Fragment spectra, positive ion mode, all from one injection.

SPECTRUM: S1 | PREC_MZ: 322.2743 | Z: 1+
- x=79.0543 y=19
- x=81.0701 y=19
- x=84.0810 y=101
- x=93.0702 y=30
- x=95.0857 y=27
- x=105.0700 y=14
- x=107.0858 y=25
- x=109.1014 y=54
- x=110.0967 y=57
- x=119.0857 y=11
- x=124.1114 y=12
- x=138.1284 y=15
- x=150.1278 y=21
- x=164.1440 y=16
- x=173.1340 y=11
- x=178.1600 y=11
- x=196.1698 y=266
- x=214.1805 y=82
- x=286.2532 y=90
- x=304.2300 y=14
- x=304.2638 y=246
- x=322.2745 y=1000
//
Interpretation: C20H36NO2+; most likely C20H35NO2 as [M+H]+. No structure assigned. tR 5.5 min.
Chance of each structure for C20H35NO2 [M+H]+: CCC(O)C(C)=CCC(C)C=C1CN2CCCCC2C(C)(O)C1, p=35% | CC(=CCC(C)C=C1CN2CCCCC2C(C)(O)C1)CC(C)O, p=6% | CC1CC(O)CC(C)C1CC1=NC(C2CCCCC2)C(O)CC1, p=3% | none of these, p=56%
Peak assignments: 79.0543 C6H7+ | 81.0701 C6H9+ | 84.0810 C5H10N+ | 93.0702 C7H9+ | 95.0857 C7H11+ | 105.0700 C8H9+ | 107.0858 C8H11+ | 109.1014 C8H13+ | 110.0967 C7H12N+ | 119.0857 C9H11+ | 124.1114 C8H14N+ (loss of C12H22O2) | 138.1284 C9H16N+ (loss of C11H20O2) | 150.1278 C10H16N+ (loss of C10H20O2) | 164.1440 C11H18N+ (loss of C9H18O2) | 178.1600 C12H20N+ (loss of C8H16O2) | 196.1698 C12H22NO+ (loss of C8H14O) | 214.1805 C12H24NO2+ (loss of C8H12) | 286.2532 C20H32N+ (loss of 2 H2O) | 304.2638 C20H34NO+ (loss of H2O) | 322.2745 C20H36NO2+ (precursor)

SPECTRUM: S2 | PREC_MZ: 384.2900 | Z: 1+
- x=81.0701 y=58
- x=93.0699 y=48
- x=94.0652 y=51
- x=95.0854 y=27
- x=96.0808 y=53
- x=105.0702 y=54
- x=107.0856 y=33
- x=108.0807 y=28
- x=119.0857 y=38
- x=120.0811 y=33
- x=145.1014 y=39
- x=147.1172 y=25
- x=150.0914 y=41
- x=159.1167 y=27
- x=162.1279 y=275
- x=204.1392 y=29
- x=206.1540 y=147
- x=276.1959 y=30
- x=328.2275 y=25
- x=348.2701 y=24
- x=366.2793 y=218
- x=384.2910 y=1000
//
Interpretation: The ion is C25H38NO2+. tR 5.5 min.
Peak assignments: 81.0701 C6H9+ | 93.0699 C7H9+ | 94.0652 C6H8N+ | 95.0854 C7H11+ | 96.0808 C6H10N+ | 105.0702 C8H9+ | 107.0856 C8H11+ | 108.0807 C7H10N+ | 119.0857 C9H11+ | 120.0811 C8H10N+ | 145.1014 C11H13+ | 147.1172 C11H15+ | 150.0914 C9H12NO+ | 159.1167 C12H15+ | 162.1279 C11H16N+ | 204.1392 C13H18NO+ (loss of C12H20O) | 206.1540 C13H20NO+ (loss of C12H18O) | 276.1959 C17H26NO2+ (loss of C8H12) | 328.2275 C21H30NO2+ (loss of C4H8) | 366.2793 C25H36NO+ (loss of H2O) | 384.2910 C25H38NO2+ (precursor)

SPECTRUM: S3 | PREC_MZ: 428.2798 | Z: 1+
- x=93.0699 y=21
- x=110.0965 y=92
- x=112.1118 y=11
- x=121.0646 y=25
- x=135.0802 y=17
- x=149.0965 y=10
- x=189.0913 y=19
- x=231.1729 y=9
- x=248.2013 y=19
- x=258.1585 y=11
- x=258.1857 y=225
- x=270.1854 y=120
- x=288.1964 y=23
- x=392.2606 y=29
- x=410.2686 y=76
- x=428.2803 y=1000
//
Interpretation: The ion is C26H38NO4+. tR 5.5 min.
Peak assignments: 93.0699 C7H9+ | 110.0965 C7H12N+ | 112.1118 C7H14N+ | 121.0646 C8H9O+ | 135.0802 C9H11O+ | 149.0965 C10H13O+ | 189.0913 C12H13O2+ | 248.2013 C16H26NO+ (loss of C10H12O3) | 258.1857 C17H24NO+ (loss of C9H14O3) | 270.1854 C18H24NO+ (loss of C8H14O3) | 288.1964 C18H26NO2+ (loss of C8H12O2) | 410.2686 C26H36NO3+ (loss of H2O) | 428.2803 C26H38NO4+ (precursor)

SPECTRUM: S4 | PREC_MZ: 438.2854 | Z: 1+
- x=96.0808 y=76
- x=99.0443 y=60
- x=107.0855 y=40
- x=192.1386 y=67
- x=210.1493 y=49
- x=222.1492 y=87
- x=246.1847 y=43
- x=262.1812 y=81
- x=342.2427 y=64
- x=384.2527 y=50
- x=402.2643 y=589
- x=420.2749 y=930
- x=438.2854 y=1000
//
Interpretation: The ion is C24H40NO6+. tR 5.7 min.
Peak assignments: 96.0808 C6H10N+ | 99.0443 C5H7O2+ | 107.0855 C8H11+ | 192.1386 C12H18NO+ | 210.1493 C12H20NO2+ | 222.1492 C13H20NO2+ | 246.1847 C16H24NO+ (loss of C8H16O5) | 262.1812 C16H24NO2+ (loss of C8H16O4) | 342.2427 C22H32NO2+ (loss of C2H8O4) | 384.2527 C24H34NO3+ (loss of 3 H2O) | 402.2643 C24H36NO4+ (loss of 2 H2O) | 420.2749 C24H38NO5+ (loss of H2O) | 438.2854 C24H40NO6+ (precursor)

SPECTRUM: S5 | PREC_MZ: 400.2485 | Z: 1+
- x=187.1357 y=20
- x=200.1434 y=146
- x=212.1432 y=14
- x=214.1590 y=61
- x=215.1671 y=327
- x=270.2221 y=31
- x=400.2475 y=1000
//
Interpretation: Tentative composition C24H34NO4+. tR 5.7 min.
Peak assignments: 200.1434 C14H18N+ | 212.1432 C15H18N+ (loss of C9H16O4) | 214.1590 C15H20N+ (loss of C9H14O4) | 215.1671 C15H21N+• | 270.2221 C19H28N+ (loss of C5H6O4) | 400.2475 C24H34NO4+ (precursor)

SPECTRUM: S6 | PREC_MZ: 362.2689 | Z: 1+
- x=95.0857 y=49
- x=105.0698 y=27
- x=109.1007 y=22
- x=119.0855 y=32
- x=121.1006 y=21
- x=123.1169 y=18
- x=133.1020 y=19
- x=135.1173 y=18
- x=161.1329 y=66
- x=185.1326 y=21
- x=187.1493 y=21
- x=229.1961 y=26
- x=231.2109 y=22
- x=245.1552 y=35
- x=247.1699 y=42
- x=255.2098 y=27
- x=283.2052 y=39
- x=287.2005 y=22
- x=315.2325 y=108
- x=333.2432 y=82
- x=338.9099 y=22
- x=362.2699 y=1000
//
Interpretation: The ion is C22H36NO3+. Likely class: Prenol lipids. tR 5.8 min.
Chance of each structure for C22H35NO3 [M+H]+: CCOC(=O)C1(C)CCCC2(C)C3CCC4(C)CC3(CCC12)CC4=NO, p=16% | COC(=O)C1(C)CCCC2(C)C3CCC4(C)CC3(CCC12)CC(=O)N4C, p=5% | CON=C1CC23CCC4C(C)(C(=O)OC)CCCC4(C)C2CCC1(C)C3, p=5% | COC(=O)CCC12C3C(C(C)C)CCC1(C)C1CCC4(C(O)CCC42)N13 (in silico), p=5% | none of these, p=69%
Peak assignments: 95.0857 C7H11+ | 105.0698 C8H9+ | 109.1007 C8H13+ | 119.0855 C9H11+ | 121.1006 C9H13+ | 123.1169 C9H15+ | 133.1020 C10H13+ | 135.1173 C10H15+ | 161.1329 C12H17+ | 185.1326 C14H17+ (loss of C8H19NO3) | 229.1961 C17H25+ (loss of C5H11NO3) | 231.2109 C17H27+ (loss of C5H9NO3) | 247.1699 C16H23O2+ (loss of C6H13NO) | 283.2052 C20H27O+ (loss of C2H9NO2) | 287.2005 C19H27O2+ (loss of C3H9NO) | 315.2325 C21H31O2+ (loss of CH5NO) | 333.2432 C21H33O3+ (loss of CH3N) | 362.2699 C22H36NO3+ (precursor)

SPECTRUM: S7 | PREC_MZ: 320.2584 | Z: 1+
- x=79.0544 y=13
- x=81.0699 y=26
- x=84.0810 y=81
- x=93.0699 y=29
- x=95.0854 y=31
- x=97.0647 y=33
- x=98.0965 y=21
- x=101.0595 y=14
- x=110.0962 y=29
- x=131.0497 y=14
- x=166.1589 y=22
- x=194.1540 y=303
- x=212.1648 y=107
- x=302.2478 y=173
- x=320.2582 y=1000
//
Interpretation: C20H34NO2+; most likely C20H33NO2 as [M+H]+. No structure assigned. tR 5.9 min.
Peak assignments: 79.0544 C6H7+ | 81.0699 C6H9+ | 84.0810 C5H10N+ | 93.0699 C7H9+ | 95.0854 C7H11+ | 97.0647 C6H9O+ | 98.0965 C6H12N+ | 101.0595 C5H9O2+ | 110.0962 C7H12N+ | 131.0497 C9H7O+ (loss of C11H27NO) | 166.1589 C11H20N+ (loss of C9H14O2) | 194.1540 C12H20NO+ (loss of C8H14O) | 212.1648 C12H22NO2+ (loss of C8H12) | 302.2478 C20H32NO+ (loss of H2O) | 320.2582 C20H34NO2+ (precursor)

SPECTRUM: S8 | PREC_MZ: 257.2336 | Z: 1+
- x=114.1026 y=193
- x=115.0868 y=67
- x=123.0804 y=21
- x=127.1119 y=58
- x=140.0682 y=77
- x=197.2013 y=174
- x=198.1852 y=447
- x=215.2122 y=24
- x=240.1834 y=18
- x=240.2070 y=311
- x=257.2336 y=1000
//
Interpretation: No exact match. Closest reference: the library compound, CCCCCCCCCC(=O)NCCCCN=C(N)N ([M+H]+ 285.2649), shifted by -28.0313 (-C2H4). Ion C13H29N4O+, neutral C13H28N4O. Probably C2H4 fewer (chain two carbons shorter); the site is not known. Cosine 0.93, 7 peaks. tR 5.9 min.
Peak assignments: 114.1026 C5H12N3+ (loss of C8H17NO) | 115.0868 C5H11N2O+ (loss of C8H18N2) | 127.1119 C8H15O+ (loss of C5H14N4) | 197.2013 C12H25N2+ (loss of CH4N2O) | 198.1852 C12H24NO+ (loss of CH5N3) | 215.2122 C12H27N2O+ (loss of CH2N2) | 240.2070 C13H26N3O+ (loss of NH3) | 257.2336 C13H29N4O+ (precursor)

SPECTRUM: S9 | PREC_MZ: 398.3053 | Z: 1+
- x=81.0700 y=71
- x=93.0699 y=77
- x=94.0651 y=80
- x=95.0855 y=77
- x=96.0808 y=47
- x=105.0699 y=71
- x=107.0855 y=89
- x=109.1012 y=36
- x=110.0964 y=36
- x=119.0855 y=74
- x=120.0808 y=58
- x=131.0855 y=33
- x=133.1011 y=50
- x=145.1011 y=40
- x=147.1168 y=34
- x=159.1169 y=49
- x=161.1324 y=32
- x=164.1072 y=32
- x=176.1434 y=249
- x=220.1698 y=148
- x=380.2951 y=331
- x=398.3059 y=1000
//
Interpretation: The ion is C26H40NO2+. tR 6.1 min.
Peak assignments: 81.0700 C6H9+ | 93.0699 C7H9+ | 94.0651 C6H8N+ | 95.0855 C7H11+ | 96.0808 C6H10N+ | 105.0699 C8H9+ | 107.0855 C8H11+ | 109.1012 C8H13+ | 110.0964 C7H12N+ | 119.0855 C9H11+ | 120.0808 C8H10N+ | 131.0855 C10H11+ | 133.1011 C10H13+ | 145.1011 C11H13+ | 147.1168 C11H15+ | 159.1169 C12H15+ | 161.1324 C12H17+ | 164.1072 C10H14NO+ | 176.1434 C12H18N+ | 220.1698 C14H22NO+ (loss of C12H18O) | 380.2951 C26H38NO+ (loss of H2O) | 398.3059 C26H40NO2+ (precursor)

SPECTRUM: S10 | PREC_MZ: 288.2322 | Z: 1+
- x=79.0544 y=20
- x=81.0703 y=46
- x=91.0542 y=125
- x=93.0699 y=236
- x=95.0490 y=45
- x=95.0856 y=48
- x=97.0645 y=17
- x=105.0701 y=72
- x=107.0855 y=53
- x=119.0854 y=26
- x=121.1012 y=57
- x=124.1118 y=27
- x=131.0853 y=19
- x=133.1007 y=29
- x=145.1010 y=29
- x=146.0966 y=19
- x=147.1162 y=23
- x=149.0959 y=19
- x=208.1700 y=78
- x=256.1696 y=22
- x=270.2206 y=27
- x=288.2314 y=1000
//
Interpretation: The ion is C19H30NO+. tR 6.1 min.
Peak assignments: 79.0544 C6H7+ | 81.0703 C6H9+ | 91.0542 C7H7+ (loss of C12H23NO) | 93.0699 C7H9+ (loss of C12H21NO) | 95.0490 C6H7O+ (loss of C13H23N) | 95.0856 C7H11+ (loss of C12H19NO) | 97.0645 C6H9O+ (loss of C13H21N) | 105.0701 C8H9+ (loss of C11H21NO) | 107.0855 C8H11+ (loss of C11H19NO) | 119.0854 C9H11+ (loss of C10H19NO) | 121.1012 C9H13+ (loss of C10H17NO) | 124.1118 C8H14N+ (loss of C11H16O) | 131.0853 C10H11+ (loss of C9H19NO) | 133.1007 C10H13+ (loss of C9H17NO) | 145.1010 C11H13+ (loss of C8H17NO) | 146.0966 C10H12N+ (loss of C9H18O) | 147.1162 C11H15+ (loss of C8H15NO) | 149.0959 C10H13O+ (loss of C9H17N) | 208.1700 C13H22NO+ (loss of C6H8) | 288.2314 C19H30NO+ (precursor)

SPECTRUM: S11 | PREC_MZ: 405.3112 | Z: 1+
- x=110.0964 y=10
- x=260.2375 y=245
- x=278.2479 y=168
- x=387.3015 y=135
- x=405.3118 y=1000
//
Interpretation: The ion is C24H41N2O3+. tR 6.2 min.
Peak assignments: 110.0964 C7H12N+ | 260.2375 C18H30N+ (loss of C6H11NO3) | 278.2479 C18H32NO+ (loss of C6H9NO2) | 387.3015 C24H39N2O2+ (loss of H2O) | 405.3118 C24H41N2O3+ (precursor)

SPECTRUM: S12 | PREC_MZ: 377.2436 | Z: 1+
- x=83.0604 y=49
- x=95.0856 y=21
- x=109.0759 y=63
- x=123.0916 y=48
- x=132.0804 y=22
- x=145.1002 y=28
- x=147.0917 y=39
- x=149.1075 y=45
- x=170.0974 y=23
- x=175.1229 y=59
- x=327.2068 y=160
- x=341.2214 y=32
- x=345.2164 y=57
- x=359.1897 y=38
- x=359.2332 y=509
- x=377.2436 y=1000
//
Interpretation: C21H33N2O4+; most likely C21H32N2O4 as [M+H]+. No structure assigned. tR 6.4 min.
Peak assignments: 83.0604 C4H7N2+ | 95.0856 C7H11+ | 109.0759 C6H9N2+ | 123.0916 C7H11N2+ | 132.0804 C9H10N+ | 147.0917 C9H11N2+ | 149.1075 C9H13N2+ | 170.0974 C12H12N+ | 175.1229 C11H15N2+ | 327.2068 C20H27N2O2+ (loss of CH6O2) | 341.2214 C21H29N2O2+ (loss of 2 H2O) | 345.2164 C20H29N2O3+ (loss of CH4O) | 359.2332 C21H31N2O3+ (loss of H2O) | 377.2436 C21H33N2O4+ (precursor)

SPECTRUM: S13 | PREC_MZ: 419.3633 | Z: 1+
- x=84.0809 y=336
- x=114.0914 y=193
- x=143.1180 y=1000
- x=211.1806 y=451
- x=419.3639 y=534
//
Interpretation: C26H47N2O2+; most likely C26H46N2O2 as [M+H]+. No structure assigned. tR 6.4 min.
Peak assignments: 84.0809 C5H10N+ | 114.0914 C6H12NO+ | 143.1180 C7H15N2O+ | 211.1806 C12H23N2O+ | 419.3639 C26H47N2O2+ (precursor)

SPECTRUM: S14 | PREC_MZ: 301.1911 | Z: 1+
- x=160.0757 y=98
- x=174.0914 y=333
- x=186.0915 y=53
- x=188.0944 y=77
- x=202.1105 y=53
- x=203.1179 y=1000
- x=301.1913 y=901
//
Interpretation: The ion is C18H25N2O2+. tR 6.6 min.
Peak assignments: 160.0757 C10H10NO+ (loss of C8H15NO) | 174.0914 C11H12NO+ (loss of C7H13NO) | 186.0915 C12H12NO+ (loss of C6H13NO) | 203.1179 C12H15N2O+ (loss of C6H10O) | 301.1913 C18H25N2O2+ (precursor)

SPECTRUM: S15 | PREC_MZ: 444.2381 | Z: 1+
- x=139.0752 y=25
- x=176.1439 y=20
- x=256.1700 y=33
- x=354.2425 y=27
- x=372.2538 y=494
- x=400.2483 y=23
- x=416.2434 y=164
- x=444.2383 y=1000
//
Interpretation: Tentative composition C25H34NO6+. tR 6.6 min.
Peak assignments: 139.0752 C8H11O2+ | 176.1439 C12H18N+ | 256.1700 C17H22NO+ (loss of C8H12O5) | 354.2425 C23H32NO2+ (loss of C2H2O4) | 372.2538 C23H34NO3+ (loss of C2O3) | 400.2483 C24H34NO4+ (loss of CO2) | 416.2434 C24H34NO5+ (loss of CO) | 444.2383 C25H34NO6+ (precursor)

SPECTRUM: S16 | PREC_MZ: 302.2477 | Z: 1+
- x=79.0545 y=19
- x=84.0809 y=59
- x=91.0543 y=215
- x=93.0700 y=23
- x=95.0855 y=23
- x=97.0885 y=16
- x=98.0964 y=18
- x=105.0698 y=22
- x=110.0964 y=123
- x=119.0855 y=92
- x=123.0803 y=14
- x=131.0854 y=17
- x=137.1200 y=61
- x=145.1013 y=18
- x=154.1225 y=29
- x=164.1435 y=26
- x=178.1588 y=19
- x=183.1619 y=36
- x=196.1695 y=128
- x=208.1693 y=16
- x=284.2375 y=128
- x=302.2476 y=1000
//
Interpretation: The ion is C20H32NO+. tR 6.9 min.
Peak assignments: 79.0545 C6H7+ | 84.0809 C5H10N+ | 91.0543 C7H7+ | 93.0700 C7H9+ | 95.0855 C7H11+ | 98.0964 C6H12N+ | 105.0698 C8H9+ (loss of C12H23NO) | 110.0964 C7H12N+ (loss of C13H20O) | 119.0855 C9H11+ (loss of C11H21NO) | 123.0803 C8H11O+ (loss of C12H21N) | 131.0854 C10H11+ (loss of C10H21NO) | 145.1013 C11H13+ (loss of C9H19NO) | 154.1225 C9H16NO+ (loss of C11H16) | 164.1435 C11H18N+ (loss of C9H14O) | 178.1588 C12H20N+ (loss of C8H12O) | 196.1695 C12H22NO+ (loss of C8H10) | 208.1693 C13H22NO+ (loss of C7H10) | 284.2375 C20H30N+ (loss of H2O) | 302.2476 C20H32NO+ (precursor)

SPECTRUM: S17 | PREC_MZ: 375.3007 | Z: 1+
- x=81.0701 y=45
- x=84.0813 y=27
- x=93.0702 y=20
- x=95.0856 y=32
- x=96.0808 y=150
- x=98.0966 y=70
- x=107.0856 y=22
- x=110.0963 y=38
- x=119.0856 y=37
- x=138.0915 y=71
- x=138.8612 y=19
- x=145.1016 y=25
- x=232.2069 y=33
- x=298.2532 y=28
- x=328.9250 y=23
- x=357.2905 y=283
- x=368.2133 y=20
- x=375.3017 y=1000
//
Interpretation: C23H39N2O2+; most likely C23H38N2O2 as [M+H]+. No structure assigned. tR 6.9 min.
Peak assignments: 81.0701 C6H9+ | 84.0813 C5H10N+ | 93.0702 C7H9+ | 95.0856 C7H11+ | 96.0808 C6H10N+ | 98.0966 C6H12N+ | 107.0856 C8H11+ | 110.0963 C7H12N+ | 119.0856 C9H11+ | 138.0915 C8H12NO+ | 145.1016 C11H13+ | 232.2069 C16H26N+ (loss of C7H13NO2) | 298.2532 C21H32N+ (loss of C2H7NO2) | 357.2905 C23H37N2O+ (loss of H2O) | 375.3017 C23H39N2O2+ (precursor)

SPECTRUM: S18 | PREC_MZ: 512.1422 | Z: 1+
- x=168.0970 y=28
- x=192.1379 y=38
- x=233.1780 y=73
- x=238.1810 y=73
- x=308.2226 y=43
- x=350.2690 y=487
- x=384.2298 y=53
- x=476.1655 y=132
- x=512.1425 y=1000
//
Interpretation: No confident match or formula. tR 7.0 min.

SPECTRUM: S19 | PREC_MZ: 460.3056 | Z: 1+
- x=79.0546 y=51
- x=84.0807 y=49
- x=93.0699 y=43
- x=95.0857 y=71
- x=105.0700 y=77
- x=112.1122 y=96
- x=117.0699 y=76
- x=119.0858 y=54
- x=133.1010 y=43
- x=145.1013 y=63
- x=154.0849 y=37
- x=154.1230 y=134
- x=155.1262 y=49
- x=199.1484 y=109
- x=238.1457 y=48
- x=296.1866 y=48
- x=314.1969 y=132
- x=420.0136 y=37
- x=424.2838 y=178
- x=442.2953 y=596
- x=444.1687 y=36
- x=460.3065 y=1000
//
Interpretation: The ion is C27H42NO5+. tR 7.0 min.
Peak assignments: 79.0546 C6H7+ | 84.0807 C5H10N+ | 93.0699 C7H9+ | 95.0857 C7H11+ | 105.0700 C8H9+ | 112.1122 C7H14N+ | 117.0699 C9H9+ | 119.0858 C9H11+ | 133.1010 C10H13+ | 145.1013 C11H13+ | 154.1230 C9H16NO+ | 199.1484 C15H19+ | 296.1866 C16H26NO4+ (loss of C11H16O) | 314.1969 C16H28NO5+ (loss of C11H14) | 424.2838 C27H38NO3+ (loss of 2 H2O) | 442.2953 C27H40NO4+ (loss of H2O) | 460.3065 C27H42NO5+ (precursor)

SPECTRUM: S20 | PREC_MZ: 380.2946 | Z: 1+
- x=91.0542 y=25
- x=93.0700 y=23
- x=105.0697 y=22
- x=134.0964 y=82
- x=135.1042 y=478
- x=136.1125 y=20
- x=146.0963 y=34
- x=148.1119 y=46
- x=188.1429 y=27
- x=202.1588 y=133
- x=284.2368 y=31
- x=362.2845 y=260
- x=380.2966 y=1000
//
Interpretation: The ion is C26H38NO+. tR 7.2 min.
Peak assignments: 91.0542 C7H7+ | 93.0700 C7H9+ | 105.0697 C8H9+ | 134.0964 C9H12N+ | 135.1042 C9H13N+• | 136.1125 C9H14N+ | 146.0963 C10H12N+ | 148.1119 C10H14N+ | 188.1429 C13H18N+ (loss of C13H20O) | 202.1588 C14H20N+ (loss of C12H18O) | 284.2368 C20H30N+ (loss of C6H8O) | 362.2845 C26H36N+ (loss of H2O) | 380.2966 C26H38NO+ (precursor)

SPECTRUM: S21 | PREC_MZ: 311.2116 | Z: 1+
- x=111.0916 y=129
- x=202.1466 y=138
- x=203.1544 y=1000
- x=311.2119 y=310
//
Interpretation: Tentative composition C20H27N2O+. tR 7.2 min.
Peak assignments: 111.0916 C6H11N2+ | 202.1466 C13H18N2+• | 203.1544 C13H19N2+ (loss of C7H8O) | 311.2119 C20H27N2O+ (precursor)

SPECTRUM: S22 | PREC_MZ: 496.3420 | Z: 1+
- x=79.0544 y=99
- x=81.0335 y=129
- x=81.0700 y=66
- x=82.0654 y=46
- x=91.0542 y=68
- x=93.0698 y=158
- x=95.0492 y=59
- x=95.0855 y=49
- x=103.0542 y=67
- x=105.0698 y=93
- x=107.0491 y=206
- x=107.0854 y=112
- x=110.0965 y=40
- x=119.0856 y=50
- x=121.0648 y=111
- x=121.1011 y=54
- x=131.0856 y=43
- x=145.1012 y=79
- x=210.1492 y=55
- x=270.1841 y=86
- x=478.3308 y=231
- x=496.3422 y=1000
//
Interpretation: The ion is C31H46NO4+. tR 7.3 min.
Peak assignments: 79.0544 C6H7+ | 81.0335 C5H5O+ | 81.0700 C6H9+ | 82.0654 C5H8N+ | 91.0542 C7H7+ | 93.0698 C7H9+ | 95.0492 C6H7O+ | 95.0855 C7H11+ | 103.0542 C8H7+ | 105.0698 C8H9+ | 107.0491 C7H7O+ | 107.0854 C8H11+ | 110.0965 C7H12N+ | 119.0856 C9H11+ | 121.0648 C8H9O+ | 121.1011 C9H13+ | 131.0856 C10H11+ | 145.1012 C11H13+ | 210.1492 C12H20NO2+ | 478.3308 C31H44NO3+ (loss of H2O) | 496.3422 C31H46NO4+ (precursor)

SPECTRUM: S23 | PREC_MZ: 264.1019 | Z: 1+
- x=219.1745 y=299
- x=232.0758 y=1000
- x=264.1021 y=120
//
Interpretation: The ion is C17H14NO2+. tR 7.3 min.
Peak assignments: 232.0758 C16H10NO+ (loss of CH4O) | 264.1021 C17H14NO2+ (precursor)

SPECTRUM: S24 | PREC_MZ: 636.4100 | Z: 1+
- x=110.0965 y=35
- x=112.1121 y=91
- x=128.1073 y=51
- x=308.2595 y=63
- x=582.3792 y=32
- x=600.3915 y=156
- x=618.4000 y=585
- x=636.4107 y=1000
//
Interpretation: Level 4: C35H57NO9 | [M+H]+. tR 7.4 min.
Peak assignments: 110.0965 C7H12N+ | 112.1121 C7H14N+ | 128.1073 C7H14NO+ | 308.2595 C19H34NO2+ | 582.3792 C35H52NO6+ (loss of 3 H2O) | 600.3915 C35H54NO7+ (loss of 2 H2O) | 618.4000 C35H56NO8+ (loss of H2O) | 636.4107 C35H58NO9+ (precursor)

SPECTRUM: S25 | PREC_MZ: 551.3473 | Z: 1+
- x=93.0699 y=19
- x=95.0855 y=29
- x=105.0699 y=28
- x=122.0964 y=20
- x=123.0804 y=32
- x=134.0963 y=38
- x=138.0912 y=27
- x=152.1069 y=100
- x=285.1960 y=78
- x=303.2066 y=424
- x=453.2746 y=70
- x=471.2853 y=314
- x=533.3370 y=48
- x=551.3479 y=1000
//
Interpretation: The ion is C33H47N2O5+. tR 7.4 min.
Peak assignments: 93.0699 C7H9+ | 95.0855 C7H11+ | 105.0699 C8H9+ | 122.0964 C8H12N+ | 123.0804 C8H11O+ | 134.0963 C9H12N+ | 138.0912 C8H12NO+ | 152.1069 C9H14NO+ | 285.1960 C18H25N2O+ | 303.2066 C18H27N2O2+ | 453.2746 C27H37N2O4+ (loss of C6H10O) | 471.2853 C27H39N2O5+ (loss of C6H8) | 533.3370 C33H45N2O4+ (loss of H2O) | 551.3479 C33H47N2O5+ (precursor)

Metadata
Source given for the study: environmental samples
MS platform: Q Exactive
This injection: material: dissolved organic matter from seawater (PPL extract); method: C18 reverse phase, Q Exactive, positive ESI; extract: solid phase extraction (PPL), methanol; setting: oxycline
Title: Lab ETNP 2017 and 2018
Repository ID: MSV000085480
